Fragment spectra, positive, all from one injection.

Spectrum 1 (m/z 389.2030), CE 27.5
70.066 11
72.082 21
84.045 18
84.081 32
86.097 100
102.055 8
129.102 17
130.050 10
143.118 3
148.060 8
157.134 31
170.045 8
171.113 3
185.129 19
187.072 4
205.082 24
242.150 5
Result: Likely formula C16H28N4O7 ([M+H]+, ion C16H29N4O7+).
Peak assignments: 70.066 C4H8N+; 72.082 C4H10N+; 84.045 C4H6NO+; 84.081 C5H10N+; 86.097 C5H12N+; 102.055 C4H8NO2+; 129.102 C6H13N2O+; 130.050 C5H8NO3+; 148.060 C5H10NO4+; 157.134 C8H17N2O+; 170.045 C7H8NO4+; 185.129 C9H17N2O2+; 187.072 C7H11N2O4+; 205.082 C7H13N2O5+; 242.150 C11H20N3O3+

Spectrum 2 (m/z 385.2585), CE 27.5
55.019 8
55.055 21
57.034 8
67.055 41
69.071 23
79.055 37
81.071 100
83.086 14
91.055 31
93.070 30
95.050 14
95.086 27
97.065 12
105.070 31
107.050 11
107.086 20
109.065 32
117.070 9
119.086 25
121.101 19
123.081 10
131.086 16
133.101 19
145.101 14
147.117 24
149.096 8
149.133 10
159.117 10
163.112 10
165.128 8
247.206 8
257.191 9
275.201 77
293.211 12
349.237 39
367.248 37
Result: Composition C21H37O6+; not identified further.
Peak assignments: 55.019 C3H3O+; 55.055 C4H7+; 57.034 C3H5O+; 67.055 C5H7+; 69.071 C5H9+; 79.055 C6H7+; 81.071 C6H9+; 83.086 C6H11+; 91.055 C7H7+; 93.070 C7H9+; 95.050 C6H7O+; 95.086 C7H11+; 97.065 C6H9O+; 105.070 C8H9+; 107.050 C7H7O+; 107.086 C8H11+; 109.065 C7H9O+; 117.070 C9H9+; 119.086 C9H11+; 121.101 C9H13+; 123.081 C8H11O+; 131.086 C10H11+; 133.101 C10H13+; 145.101 C11H13+; 147.117 C11H15+; 149.096 C10H13O+; 149.133 C11H17+; 159.117 C12H15+; 163.112 C11H15O+; 165.128 C11H17O+; 247.206 C17H27O+; 257.191 C18H25O+; 275.201 C18H27O2+; 293.211 C18H29O3+ (loss of C3H8O3); 349.237 C21H33O4+ (loss of 2 H2O); 367.248 C21H35O5+ (loss of H2O)

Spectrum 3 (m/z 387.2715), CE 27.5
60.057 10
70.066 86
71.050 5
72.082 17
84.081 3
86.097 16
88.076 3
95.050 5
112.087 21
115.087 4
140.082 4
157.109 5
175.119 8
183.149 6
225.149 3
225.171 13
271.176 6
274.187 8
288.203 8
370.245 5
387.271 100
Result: Likely formula C17H34N6O4 ([M+H]+, ion C17H35N6O4+).
Peak assignments: 70.066 C4H8N+; 71.050 C4H7O+; 72.082 C4H10N+; 86.097 C5H12N+; 95.050 C6H7O+; 112.087 C5H10N3+; 115.087 C5H11N2O+; 140.082 C6H10N3O+; 157.109 C6H13N4O+; 175.119 C6H15N4O2+; 183.149 C10H19N2O+; 225.171 C11H21N4O+; 271.176 C12H23N4O3+; 274.187 C11H24N5O3+; 288.203 C12H26N5O3+ (loss of C5H9NO); 370.245 C17H32N5O4+ (loss of NH3); 387.271 precursor

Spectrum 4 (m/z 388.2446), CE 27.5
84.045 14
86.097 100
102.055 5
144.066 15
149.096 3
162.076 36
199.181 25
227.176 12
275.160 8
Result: Likely formula C18H33N3O6 ([M+H]+, ion C18H34N3O6+).
Peak assignments: 84.045 C4H6NO+; 86.097 C5H12N+; 102.055 C4H8NO2+; 144.066 C6H10NO3+; 162.076 C6H12NO4+; 199.181 C11H23N2O+; 227.176 C12H23N2O2+; 275.160 C12H23N2O5+

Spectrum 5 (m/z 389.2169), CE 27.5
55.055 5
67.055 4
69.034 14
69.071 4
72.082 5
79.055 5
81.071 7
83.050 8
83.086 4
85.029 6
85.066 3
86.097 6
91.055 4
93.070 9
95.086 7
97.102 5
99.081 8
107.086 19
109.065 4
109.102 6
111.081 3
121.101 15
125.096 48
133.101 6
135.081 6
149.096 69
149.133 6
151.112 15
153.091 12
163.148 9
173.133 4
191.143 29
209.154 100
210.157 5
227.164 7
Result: Likely formula C19H32O8 ([M+H]+, ion C19H33O8+). Class: Fatty Acyls.
Peak assignments: 55.055 C4H7+; 69.034 C4H5O+; 69.071 C5H9+; 79.055 C6H7+; 81.071 C6H9+; 83.050 C5H7O+; 85.029 C4H5O2+; 91.055 C7H7+; 93.070 C7H9+; 95.086 C7H11+; 97.102 C7H13+; 99.081 C6H11O+; 107.086 C8H11+; 109.102 C8H13+; 121.101 C9H13+; 125.096 C8H13O+; 133.101 C10H13+; 135.081 C9H11O+; 149.096 C10H13O+; 149.133 C11H17+; 151.112 C10H15O+; 153.091 C9H13O2+; 163.148 C12H19+; 191.143 C13H19O+; 209.154 C13H21O2+; 227.164 C13H23O3+

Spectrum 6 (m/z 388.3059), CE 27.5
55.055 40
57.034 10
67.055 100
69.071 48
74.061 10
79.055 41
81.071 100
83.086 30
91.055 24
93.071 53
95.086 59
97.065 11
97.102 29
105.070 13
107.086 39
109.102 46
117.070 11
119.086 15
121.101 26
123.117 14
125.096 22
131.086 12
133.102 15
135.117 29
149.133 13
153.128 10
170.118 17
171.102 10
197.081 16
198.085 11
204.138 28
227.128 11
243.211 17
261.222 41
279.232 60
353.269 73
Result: Composition C21H42NO5+; not identified further.
Peak assignments: 55.055 C4H7+; 57.034 C3H5O+; 67.055 C5H7+; 69.071 C5H9+; 79.055 C6H7+; 81.071 C6H9+; 83.086 C6H11+; 91.055 C7H7+; 93.071 C7H9+; 95.086 C7H11+; 97.065 C6H9O+; 97.102 C7H13+; 105.070 C8H9+; 107.086 C8H11+; 109.102 C8H13+; 117.070 C9H9+; 119.086 C9H11+; 121.101 C9H13+; 123.117 C9H15+; 125.096 C8H13O+; 131.086 C10H11+; 133.102 C10H13+; 135.117 C10H15+; 149.133 C11H17+; 153.128 C10H17O+; 170.118 C9H16NO2+; 171.102 C9H15O3+; 197.081 C10H13O4+; 204.138 C13H18NO+; 243.211 C18H27+; 261.222 C18H29O+; 279.232 C18H31O2+; 353.269 C21H37O4+ (loss of H2O + NH3)

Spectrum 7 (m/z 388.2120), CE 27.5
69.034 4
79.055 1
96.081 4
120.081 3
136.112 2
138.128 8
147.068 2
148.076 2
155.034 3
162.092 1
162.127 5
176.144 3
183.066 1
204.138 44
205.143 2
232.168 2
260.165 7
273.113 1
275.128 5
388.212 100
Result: Composition C22H30NO5+; not identified further.
Peak assignments: 69.034 C4H5O+; 96.081 C6H10N+; 120.081 C8H10N+; 136.112 C9H14N+; 138.128 C9H16N+; 148.076 C9H10NO+; 155.034 C7H7O4+; 162.127 C11H16N+; 176.144 C12H18N+; 204.138 C13H18NO+; 260.165 C16H22NO2+; 275.128 C16H19O4+; 388.212 precursor

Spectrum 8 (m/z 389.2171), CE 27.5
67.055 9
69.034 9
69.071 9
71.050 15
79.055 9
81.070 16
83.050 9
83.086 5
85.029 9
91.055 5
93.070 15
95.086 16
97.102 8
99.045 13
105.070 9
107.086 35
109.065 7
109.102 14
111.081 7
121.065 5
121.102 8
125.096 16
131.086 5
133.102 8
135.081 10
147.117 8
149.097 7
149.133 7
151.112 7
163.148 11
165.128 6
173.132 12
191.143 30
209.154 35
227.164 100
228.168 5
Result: Likely formula C19H32O8 ([M+H]+, ion C19H33O8+). Class: Fatty Acyls.
Peak assignments: 67.055 C5H7+; 69.034 C4H5O+; 69.071 C5H9+; 71.050 C4H7O+; 79.055 C6H7+; 81.070 C6H9+; 83.050 C5H7O+; 83.086 C6H11+; 85.029 C4H5O2+; 91.055 C7H7+; 93.070 C7H9+; 95.086 C7H11+; 97.102 C7H13+; 99.045 C5H7O2+; 105.070 C8H9+; 107.086 C8H11+; 109.065 C7H9O+; 109.102 C8H13+; 111.081 C7H11O+; 121.065 C8H9O+; 121.102 C9H13+; 125.096 C8H13O+; 131.086 C10H11+; 133.102 C10H13+; 135.081 C9H11O+; 147.117 C11H15+; 149.097 C10H13O+; 149.133 C11H17+; 151.112 C10H15O+; 163.148 C12H19+; 165.128 C11H17O+; 173.132 C13H17+; 191.143 C13H19O+; 209.154 C13H21O2+; 227.164 C13H23O3+

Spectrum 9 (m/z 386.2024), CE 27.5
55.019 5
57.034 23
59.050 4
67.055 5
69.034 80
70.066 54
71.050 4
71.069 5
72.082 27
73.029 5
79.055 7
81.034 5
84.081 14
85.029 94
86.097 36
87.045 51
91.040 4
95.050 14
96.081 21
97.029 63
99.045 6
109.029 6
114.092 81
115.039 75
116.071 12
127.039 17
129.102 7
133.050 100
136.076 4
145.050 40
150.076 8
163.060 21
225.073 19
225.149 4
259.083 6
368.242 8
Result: Composition C15H32NO10+; not identified further.
Peak assignments: 55.019 C3H3O+; 57.034 C3H5O+; 59.050 C3H7O+; 67.055 C5H7+; 69.034 C4H5O+; 73.029 C3H5O2+; 79.055 C6H7+; 81.034 C5H5O+; 85.029 C4H5O2+; 87.045 C4H7O2+; 91.040 C3H7O3+; 95.050 C6H7O+; 97.029 C5H5O2+; 99.045 C5H7O2+; 109.029 C6H5O2+; 115.039 C5H7O3+; 127.039 C6H7O3+; 133.050 C5H9O4+; 145.050 C6H9O4+; 150.076 C5H12NO4+; 163.060 C6H11O5+

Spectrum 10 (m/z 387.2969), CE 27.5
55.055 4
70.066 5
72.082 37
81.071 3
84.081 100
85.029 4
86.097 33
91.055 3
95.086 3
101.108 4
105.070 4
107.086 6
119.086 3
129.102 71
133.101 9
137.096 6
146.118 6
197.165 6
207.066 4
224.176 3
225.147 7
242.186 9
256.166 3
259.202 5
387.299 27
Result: Likely formula C19H38N4O4 ([M+H]+, ion C19H39N4O4+). Class: Polypeptides.
Peak assignments: 70.066 C4H8N+; 72.082 C4H10N+; 84.081 C5H10N+; 85.029 C4H5O2+; 86.097 C5H12N+; 101.108 C5H13N2+; 105.070 C8H9+; 107.086 C8H11+; 129.102 C6H13N2O+; 133.101 C10H13+; 137.096 C9H13O+; 146.118 C7H16NO2+; 197.165 C11H21N2O+; 242.186 C12H24N3O2+; 259.202 C13H27N2O3+; 387.299 precursor

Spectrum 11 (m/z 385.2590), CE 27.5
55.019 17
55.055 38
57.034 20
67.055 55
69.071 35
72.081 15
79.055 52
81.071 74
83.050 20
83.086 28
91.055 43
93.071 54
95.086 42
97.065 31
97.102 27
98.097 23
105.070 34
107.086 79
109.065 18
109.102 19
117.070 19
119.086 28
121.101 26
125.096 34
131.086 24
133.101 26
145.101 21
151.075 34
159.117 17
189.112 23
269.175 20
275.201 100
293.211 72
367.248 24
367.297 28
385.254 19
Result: Composition C21H37O6+; not identified further.
Peak assignments: 55.019 C3H3O+; 55.055 C4H7+; 57.034 C3H5O+; 67.055 C5H7+; 69.071 C5H9+; 79.055 C6H7+; 81.071 C6H9+; 83.050 C5H7O+; 83.086 C6H11+; 91.055 C7H7+; 93.071 C7H9+; 95.086 C7H11+; 97.065 C6H9O+; 97.102 C7H13+; 105.070 C8H9+; 107.086 C8H11+; 109.065 C7H9O+; 109.102 C8H13+; 117.070 C9H9+; 119.086 C9H11+; 121.101 C9H13+; 125.096 C8H13O+; 131.086 C10H11+; 133.101 C10H13+; 145.101 C11H13+; 151.075 C9H11O2+; 159.117 C12H15+; 189.112 C9H17O4+; 269.175 C15H25O4+; 275.201 C18H27O2+; 293.211 C18H29O3+ (loss of C3H8O3); 367.248 C21H35O5+ (loss of H2O)

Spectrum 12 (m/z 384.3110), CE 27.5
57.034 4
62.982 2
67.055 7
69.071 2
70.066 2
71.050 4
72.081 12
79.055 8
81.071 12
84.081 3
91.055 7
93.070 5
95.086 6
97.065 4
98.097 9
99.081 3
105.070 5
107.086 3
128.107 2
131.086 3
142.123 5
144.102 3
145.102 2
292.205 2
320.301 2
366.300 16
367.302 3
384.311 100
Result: Composition C22H42NO4+; not identified further.
Peak assignments: 57.034 C3H5O+; 67.055 C5H7+; 69.071 C5H9+; 70.066 C4H8N+; 71.050 C4H7O+; 72.081 C4H10N+; 79.055 C6H7+; 81.071 C6H9+; 84.081 C5H10N+; 91.055 C7H7+; 93.070 C7H9+; 95.086 C7H11+; 97.065 C6H9O+; 98.097 C6H12N+; 99.081 C6H11O+; 105.070 C8H9+; 107.086 C8H11+; 128.107 C7H14NO+; 131.086 C10H11+; 142.123 C8H16NO+; 144.102 C7H14NO2+; 145.102 C11H13+; 366.300 C22H40NO3+ (loss of H2O); 384.311 precursor

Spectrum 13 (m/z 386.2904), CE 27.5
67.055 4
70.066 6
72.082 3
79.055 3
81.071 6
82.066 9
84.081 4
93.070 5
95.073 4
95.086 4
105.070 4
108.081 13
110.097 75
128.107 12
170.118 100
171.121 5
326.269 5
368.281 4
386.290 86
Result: Likely formula C21H39NO5 ([M+H]+, ion C21H40NO5+).
Peak assignments: 70.066 C4H8N+; 81.071 C6H9+; 82.066 C5H8N+; 93.070 C7H9+; 95.086 C7H11+; 108.081 C7H10N+; 110.097 C7H12N+; 128.107 C7H14NO+; 170.118 C9H16NO2+; 326.269 C19H36NO3+ (loss of C2H4O2); 368.281 C21H38NO4+ (loss of H2O); 386.290 precursor

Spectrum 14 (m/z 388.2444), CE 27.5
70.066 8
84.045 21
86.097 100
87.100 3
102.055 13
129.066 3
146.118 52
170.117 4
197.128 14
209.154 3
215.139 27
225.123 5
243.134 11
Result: Likely formula C18H33N3O6 ([M+H]+, ion C18H34N3O6+). Class: Polypeptides.
Peak assignments: 70.066 C4H8N+; 84.045 C4H6NO+; 86.097 C5H12N+; 102.055 C4H8NO2+; 146.118 C7H16NO2+; 197.128 C10H17N2O2+; 215.139 C10H19N2O3+; 225.123 C11H17N2O3+; 243.134 C11H19N2O4+

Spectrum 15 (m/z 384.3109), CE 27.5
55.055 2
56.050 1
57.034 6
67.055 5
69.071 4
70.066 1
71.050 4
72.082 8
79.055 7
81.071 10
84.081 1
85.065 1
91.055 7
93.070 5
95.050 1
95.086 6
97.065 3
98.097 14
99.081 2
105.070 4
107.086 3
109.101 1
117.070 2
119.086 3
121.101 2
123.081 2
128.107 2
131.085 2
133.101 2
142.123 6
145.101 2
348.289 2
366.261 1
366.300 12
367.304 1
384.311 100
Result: Composition C22H42NO4+; not identified further.
Peak assignments: 55.055 C4H7+; 56.050 C3H6N+; 57.034 C3H5O+; 67.055 C5H7+; 69.071 C5H9+; 70.066 C4H8N+; 71.050 C4H7O+; 72.082 C4H10N+; 79.055 C6H7+; 81.071 C6H9+; 84.081 C5H10N+; 85.065 C5H9O+; 91.055 C7H7+; 93.070 C7H9+; 95.050 C6H7O+; 95.086 C7H11+; 97.065 C6H9O+; 98.097 C6H12N+; 99.081 C6H11O+; 105.070 C8H9+; 107.086 C8H11+; 109.101 C8H13+; 117.070 C9H9+; 119.086 C9H11+; 121.101 C9H13+; 123.081 C8H11O+; 128.107 C7H14NO+; 131.085 C10H11+; 133.101 C10H13+; 142.123 C8H16NO+; 145.101 C11H13+; 366.300 C22H40NO3+ (loss of H2O); 384.311 precursor

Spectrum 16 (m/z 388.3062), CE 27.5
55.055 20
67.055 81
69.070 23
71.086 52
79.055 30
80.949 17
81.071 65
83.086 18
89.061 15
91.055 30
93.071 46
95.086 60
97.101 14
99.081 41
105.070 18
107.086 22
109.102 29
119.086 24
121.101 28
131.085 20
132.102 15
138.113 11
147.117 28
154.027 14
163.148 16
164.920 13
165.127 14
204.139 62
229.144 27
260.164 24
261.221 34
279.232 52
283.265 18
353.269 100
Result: Composition C21H42NO5+; not identified further.
Peak assignments: 55.055 C4H7+; 67.055 C5H7+; 69.070 C5H9+; 71.086 C5H11+; 79.055 C6H7+; 81.071 C6H9+; 83.086 C6H11+; 91.055 C7H7+; 93.071 C7H9+; 95.086 C7H11+; 97.101 C7H13+; 99.081 C6H11O+; 105.070 C8H9+; 107.086 C8H11+; 109.102 C8H13+; 119.086 C9H11+; 121.101 C9H13+; 131.085 C10H11+; 147.117 C11H15+; 163.148 C12H19+; 165.127 C11H17O+; 204.139 C13H18NO+; 229.144 C12H21O4+; 261.221 C18H29O+; 279.232 C18H31O2+; 353.269 C21H37O4+ (loss of H2O + NH3)

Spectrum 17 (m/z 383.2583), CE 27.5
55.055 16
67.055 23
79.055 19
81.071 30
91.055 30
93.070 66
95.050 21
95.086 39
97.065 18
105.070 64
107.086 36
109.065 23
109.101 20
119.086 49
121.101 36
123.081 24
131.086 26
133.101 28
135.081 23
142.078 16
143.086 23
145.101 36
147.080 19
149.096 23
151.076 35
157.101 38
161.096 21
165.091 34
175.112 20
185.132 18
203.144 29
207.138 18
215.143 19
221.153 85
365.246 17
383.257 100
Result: Likely formula C25H34O3 ([M+H]+, ion C25H35O3+). Class: Prenol lipids.
Peak assignments: 55.055 C4H7+; 67.055 C5H7+; 79.055 C6H7+; 81.071 C6H9+; 91.055 C7H7+; 93.070 C7H9+; 95.050 C6H7O+; 95.086 C7H11+; 97.065 C6H9O+; 105.070 C8H9+; 107.086 C8H11+; 109.065 C7H9O+; 109.101 C8H13+; 119.086 C9H11+; 121.101 C9H13+; 123.081 C8H11O+; 131.086 C10H11+; 133.101 C10H13+; 135.081 C9H11O+; 142.078 C11H10+•; 143.086 C11H11+; 145.101 C11H13+; 147.080 C10H11O+; 149.096 C10H13O+; 151.076 C9H11O2+; 157.101 C12H13+; 161.096 C11H13O+; 165.091 C10H13O2+; 175.112 C12H15O+; 185.132 C14H17+; 203.144 C14H19O+; 207.138 C13H19O2+; 215.143 C15H19O+; 221.153 C14H21O2+; 383.257 precursor
Chance of each structure for C25H34O3 [M+H]+: 5,6-epoxy-3-hydroxy-5,6-dihydro-12'-apo-beta-caroten-12'-al, CC(C=O)=CC=CC=C(C)C=CC=C(C)C=CC12OC1(C)CC(O)CC2(C)C (0.25); CC(C=O)=CC=CC=C(C)C=CC=C(C)C=C=C1C(C)(C)CC(O)CC1(C)O (0.04); CC(C=CC=C(C)C=CC1=C(C)C(=O)C(O)CC1(C)C)=CC=CC=C(C)CO (in silico) (0.03); not listed (0.68)

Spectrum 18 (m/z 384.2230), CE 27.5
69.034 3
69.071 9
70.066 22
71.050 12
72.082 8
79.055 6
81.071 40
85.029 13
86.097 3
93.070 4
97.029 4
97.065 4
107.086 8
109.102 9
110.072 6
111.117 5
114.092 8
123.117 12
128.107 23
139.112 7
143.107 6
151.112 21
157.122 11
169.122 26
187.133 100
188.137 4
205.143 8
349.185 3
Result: Composition C16H34NO9+; not identified further.
Peak assignments: 69.071 C5H9+; 71.050 C4H7O+; 79.055 C6H7+; 81.071 C6H9+; 85.029 C4H5O2+; 97.065 C6H9O+; 107.086 C8H11+; 109.102 C8H13+; 111.117 C8H15+; 123.117 C9H15+; 139.112 C9H15O+; 143.107 C8H15O2+; 151.112 C10H15O+; 157.122 C9H17O2+; 169.122 C10H17O2+; 187.133 C10H19O3+

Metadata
Source given for the study: Pinellia ternata
Acquired on: Q Exactive
Title: Reference metabolome of Pinellia ternata, several tissues, redundant spectra removed
